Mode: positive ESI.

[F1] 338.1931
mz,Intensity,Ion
84.0821,6,
126.8878,1,
128.1086,1,
184.1695,100,C11H22NO+
185.1730,15,
296.1534,2,
315.8888,2,
338.1936,19,C16H29NNaO5+ precursor
What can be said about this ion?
Likely formula C16H29NO5 ([M+Na]+, ion C16H29NNaO5+). Another ion of the same compound would help confirm this. Estimated probability 0.91. tR 1.5 min.

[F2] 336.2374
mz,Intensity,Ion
95.0868,19,
97.0653,70,C6H9O+
99.0816,11,C6H11O+
101.0600,83,C5H9O2+
115.0755,100,C6H11O2+
123.0807,96,C8H11O+
137.0970,20,C9H13O+
155.1081,37,
174.9797,10,
222.7422,9,
296.1528,15,
What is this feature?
The ion is C16H34NO6+. Estimated probability 0.98. tR 1.7 min.

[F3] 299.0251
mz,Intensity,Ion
84.9608,5,
93.0346,7,C6H5O+
102.0924,5,
108.0453,3,
116.0279,20,C3H6N3S+
120.0445,20,C7H6NO+
123.1183,7,
136.0392,24,C7H6NO2+
138.0563,7,C7H8NO2+
148.0505,27,C7H6N3O+
159.0339,4,
184.0062,100,C7H6NO3S+
185.0105,12,
193.1406,7,
200.1307,7,
202.1095,8,
203.0253,6,
229.0412,7,
255.0563,6,
273.0688,6,
283.1787,3,
299.0265,47,C10H11N4O3S2+ precursor
Best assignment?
Likely formula C10H10N4O3S2 ([M+H]+, ion C10H11N4O3S2+). Estimated probability 0.97. tR 2.4 min.
Chance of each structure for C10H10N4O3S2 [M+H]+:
- Cc1nnc(NS(=O)(=O)c2ccc(NC=O)cc2)s1 (in silico) (12%)
- not listed (88%)

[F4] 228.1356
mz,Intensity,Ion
98.9845,81,H4O4P+
107.0866,1,
109.1016,4,C8H13+
116.9959,1,
127.0155,80,C2H8O4P+
128.0198,2,
155.0466,86,C4H12O4P+ (loss of C4H11N)
156.0500,5,
163.9422,3,
181.9528,2,
183.0551,3,
183.0779,100,C6H16O4P+ (loss of C2H7N)
184.0813,8,
186.9582,1,
189.1135,1,
Which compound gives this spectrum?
Likely formula C8H19O4P ([M+NH4]+, ion C8H23NO4P+). Estimated probability 0.97. tR 2.8 min.
Chance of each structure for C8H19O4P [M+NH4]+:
- butyl diethyl phosphate, CCCCOP(=O)(OCC)OCC (40%)
- diethyl 2-methylpropyl phosphate, CCOP(=O)(OCC)OCC(C)C (3%)
- not listed (57%)

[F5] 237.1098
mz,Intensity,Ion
85.0294,8,C4H5O2+
87.0452,10,C4H7O2+
89.0601,58,C4H9O2+
90.9779,29,
93.0707,9,C7H9+
95.0867,8,C7H11+
97.0660,27,C6H9O+
109.1025,11,
111.0810,8,C7H11O+
121.1021,11,C9H13+
123.0418,98,C5H8NaO2+
123.0818,29,
133.0872,11,C6H13O3+
163.0760,11,C10H11O2+ (loss of CH7NaO2)
169.9345,9,
179.1085,12,
181.0867,9,C10H13O3+ (loss of CH5NaO)
203.9398,9,
213.8923,7,
213.9232,64,
231.9367,14,
237.1096,100,C11H18NaO4+ precursor
What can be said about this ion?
The ion is C11H18NaO4+. May be an in-source fragment. Estimated probability 0.94. tR 3.0 min.

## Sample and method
Listed for the study as a whole: Homo sapiens, environmental samples
Instrument: Orbitrap (Q-Exactive)
Study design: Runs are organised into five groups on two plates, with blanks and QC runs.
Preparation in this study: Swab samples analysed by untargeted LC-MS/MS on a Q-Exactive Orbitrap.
Material: swab
MassIVE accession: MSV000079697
